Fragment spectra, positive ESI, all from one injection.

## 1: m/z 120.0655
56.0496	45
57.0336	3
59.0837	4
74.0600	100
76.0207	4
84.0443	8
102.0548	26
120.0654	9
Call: C4H10NO3+; most likely C4H9NO3 as [M+H]+. No structure assigned. Likely class: Carboxylic acids and derivatives. Confidence 1.00. Observed at 8.5 min. CE 40.
Assigned peaks: 56.0496 = C3H6N+ loss of CH2O2 + H2O | 74.0600 = C3H8NO+ loss of CH2O2 | 84.0443 = C4H6NO+ loss of 2 H2O | 102.0548 = C4H8NO2+ loss of H2O | 120.0654 = precursor
Candidates for C4H9NO3 [M+H]+, with the chance of each: threonine, CC(O)C(N)C(=O)O, p=12% | something else, p=88%

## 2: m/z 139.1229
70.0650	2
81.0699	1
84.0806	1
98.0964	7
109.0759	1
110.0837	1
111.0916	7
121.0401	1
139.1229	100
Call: Ion formula C8H15N2+; adduct and structure open. Confidence 1.00. Observed at 8.6 min. CE 40.
Assigned peaks: 70.0650 = C4H8N+ loss of C4H7N | 81.0699 = C6H9+ loss of C2H6N2 | 84.0806 = C5H10N+ loss of C3H5N | 98.0964 = C6H12N+ loss of C2H3N | 109.0759 = C6H9N2+ loss of C2H6 | 111.0916 = C6H11N2+ loss of C2H4 | 139.1229 = precursor

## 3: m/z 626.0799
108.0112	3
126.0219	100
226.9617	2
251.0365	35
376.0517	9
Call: Not annotated. Observed at 8.6 min. CE 40.

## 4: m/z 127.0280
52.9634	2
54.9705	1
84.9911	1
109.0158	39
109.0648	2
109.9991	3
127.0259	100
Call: Not annotated. Observed at 8.5 min. CE 40.

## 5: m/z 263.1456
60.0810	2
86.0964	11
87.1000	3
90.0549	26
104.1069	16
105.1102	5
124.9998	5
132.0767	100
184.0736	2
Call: Ion formula C8H19N6O4+; adduct and structure open. Likely class: Carboxylic acids and derivatives. Confidence 1.00. Observed at 8.6 min. CE 40.
Assigned peaks: 86.0964 = C5H12N+ | 90.0549 = C3H8NO2+ | 104.1069 = C5H14NO+ | 132.0767 = C4H10N3O2+

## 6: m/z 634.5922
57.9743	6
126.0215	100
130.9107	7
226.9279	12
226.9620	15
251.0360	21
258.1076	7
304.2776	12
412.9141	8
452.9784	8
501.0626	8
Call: Not annotated. Observed at 8.5 min. CE 40.

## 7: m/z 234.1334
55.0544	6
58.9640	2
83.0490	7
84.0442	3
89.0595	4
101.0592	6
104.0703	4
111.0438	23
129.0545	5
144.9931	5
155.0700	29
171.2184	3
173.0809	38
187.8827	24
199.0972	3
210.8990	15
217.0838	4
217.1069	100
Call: Ion formula C10H20NO5+; adduct and structure open. Confidence 1.00. Observed at 8.5 min. CE 40.
Assigned peaks: 55.0544 = C4H7+ | 83.0490 = C5H7O+ | 101.0592 = C5H9O2+ | 111.0438 = C6H7O2+ | 129.0545 = C6H9O3+ | 155.0700 = C8H11O3+ loss of C2H9NO2 | 173.0809 = C8H13O4+ loss of C2H7NO | 217.1069 = C10H17O5+ loss of NH3

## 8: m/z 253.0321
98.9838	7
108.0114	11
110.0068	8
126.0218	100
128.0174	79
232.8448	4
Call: Unassigned. Observed at 8.6 min. CE 40.

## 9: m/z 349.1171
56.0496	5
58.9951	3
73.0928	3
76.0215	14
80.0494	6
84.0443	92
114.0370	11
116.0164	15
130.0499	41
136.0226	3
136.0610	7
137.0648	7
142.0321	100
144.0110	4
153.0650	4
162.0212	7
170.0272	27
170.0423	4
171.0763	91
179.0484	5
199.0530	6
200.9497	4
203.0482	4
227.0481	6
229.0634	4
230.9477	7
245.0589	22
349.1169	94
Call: C12H21N4O6S+; most likely C12H20N4O6S as [M+H]+. No structure assigned. Likely class: Carboxylic acids and derivatives. Confidence 0.93. Observed at 8.5 min. CE 40.
Assigned peaks: 56.0496 = C3H6N+ | 76.0215 = C2H6NS+ | 80.0494 = C5H6N+ | 84.0443 = C4H6NO+ | 114.0370 = C5H8NS+ | 116.0164 = C4H6NOS+ | 130.0499 = C5H8NO3+ | 136.0610 = C4H10NO4+ | 142.0321 = C6H8NOS+ | 144.0110 = C5H6NO2S+ | 162.0212 = C5H8NO3S+ | 170.0272 = C7H8NO2S+ | 171.0763 = C7H11N2O3+ | 179.0484 = C5H11N2O3S+ | 199.0530 = C8H11N2O2S+ | 227.0481 = C9H11N2O3S+ | 229.0634 = C9H13N2O3S+ | 245.0589 = C9H13N2O4S+ | 349.1169 = precursor

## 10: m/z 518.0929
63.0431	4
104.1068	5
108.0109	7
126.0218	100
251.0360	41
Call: Unassigned. Observed at 8.5 min. CE 40.

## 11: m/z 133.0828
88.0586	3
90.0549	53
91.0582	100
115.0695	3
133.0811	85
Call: No annotation. Observed at 8.6 min. CE 40.

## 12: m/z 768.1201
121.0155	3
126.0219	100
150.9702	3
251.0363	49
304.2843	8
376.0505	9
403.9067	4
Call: Unassigned. Observed at 8.5 min. CE 40.

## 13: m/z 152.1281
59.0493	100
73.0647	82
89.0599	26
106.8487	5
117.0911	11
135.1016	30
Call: C6H18NO3+; most likely C6H14O3 as [M+NH4]+. No structure assigned. Likely class: Organooxygen compounds. Confidence 0.96. Observed at 8.6 min. CE 40.
Assigned peaks: 59.0493 = C3H7O+ loss of C3H11NO2 | 73.0647 = C4H9O+ loss of C2H9NO2 | 89.0599 = C4H9O2+ loss of C2H9NO | 117.0911 = C6H13O2+ loss of H2O + NH3 | 135.1016 = C6H15O3+ loss of NH3

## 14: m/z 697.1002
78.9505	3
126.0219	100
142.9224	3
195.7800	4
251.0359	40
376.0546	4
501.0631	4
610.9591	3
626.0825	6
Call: Unassigned. Observed at 8.5 min. CE 40.

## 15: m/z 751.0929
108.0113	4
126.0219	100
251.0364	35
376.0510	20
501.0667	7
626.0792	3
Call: Unassigned. Observed at 8.6 min. CE 40.

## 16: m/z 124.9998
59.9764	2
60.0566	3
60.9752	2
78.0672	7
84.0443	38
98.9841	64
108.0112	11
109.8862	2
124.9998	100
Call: Ion formula C2H6O4P+; adduct and structure open. Possibly formed in the source. Confidence 0.98. Observed at 8.6 min. CE 40.
Assigned peaks: 98.9841 = H4O4P+ loss of C2H2 | 124.9998 = precursor

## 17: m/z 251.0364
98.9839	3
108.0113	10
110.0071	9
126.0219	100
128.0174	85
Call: Ion formula C4H15N2O6S2+; adduct and structure open. Confidence 0.99. Observed at 8.6 min. CE 40.
Assigned peaks: 108.0113 = C2H6NO2S+ | 126.0219 = C2H8NO3S+

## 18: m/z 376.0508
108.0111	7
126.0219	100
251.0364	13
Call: Unknown. Observed at 8.6 min. CE 40.

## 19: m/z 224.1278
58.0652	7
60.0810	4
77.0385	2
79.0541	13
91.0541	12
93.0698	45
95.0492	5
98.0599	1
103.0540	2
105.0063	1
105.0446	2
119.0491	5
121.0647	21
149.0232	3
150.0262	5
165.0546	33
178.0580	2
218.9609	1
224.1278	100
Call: Ion formula C12H18NO3+; adduct and structure open. Confidence 1.00. Observed at 8.5 min. CE 40.
Assigned peaks: 58.0652 = C3H8N+ | 60.0810 = C3H10N+ | 79.0541 = C6H7+ | 91.0541 = C7H7+ | 93.0698 = C7H9+ | 95.0492 = C6H7O+ | 119.0491 = C8H7O+ | 121.0647 = C8H9O+ | 165.0546 = C9H9O3+ loss of C3H9N | 224.1278 = precursor
Candidates for C12H18NO3 [M]+, with the chance of each: tyrosine betaine, C[N+](C)(C)C(Cc1ccc(O)cc1)C(=O)O, p=10% | C[N+](C)(C)CC(OC(=O)O)c1ccccc1 (in silico), p=5% | something else, p=85%

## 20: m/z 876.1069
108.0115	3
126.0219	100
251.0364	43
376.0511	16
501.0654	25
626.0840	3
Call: Unknown. Observed at 8.6 min. CE 40.

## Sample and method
Acquired on: Thermo Q Exactive HF-X Orbitrap
Method: data-dependent MS/MS, positive mode
Run type: pooled QC
This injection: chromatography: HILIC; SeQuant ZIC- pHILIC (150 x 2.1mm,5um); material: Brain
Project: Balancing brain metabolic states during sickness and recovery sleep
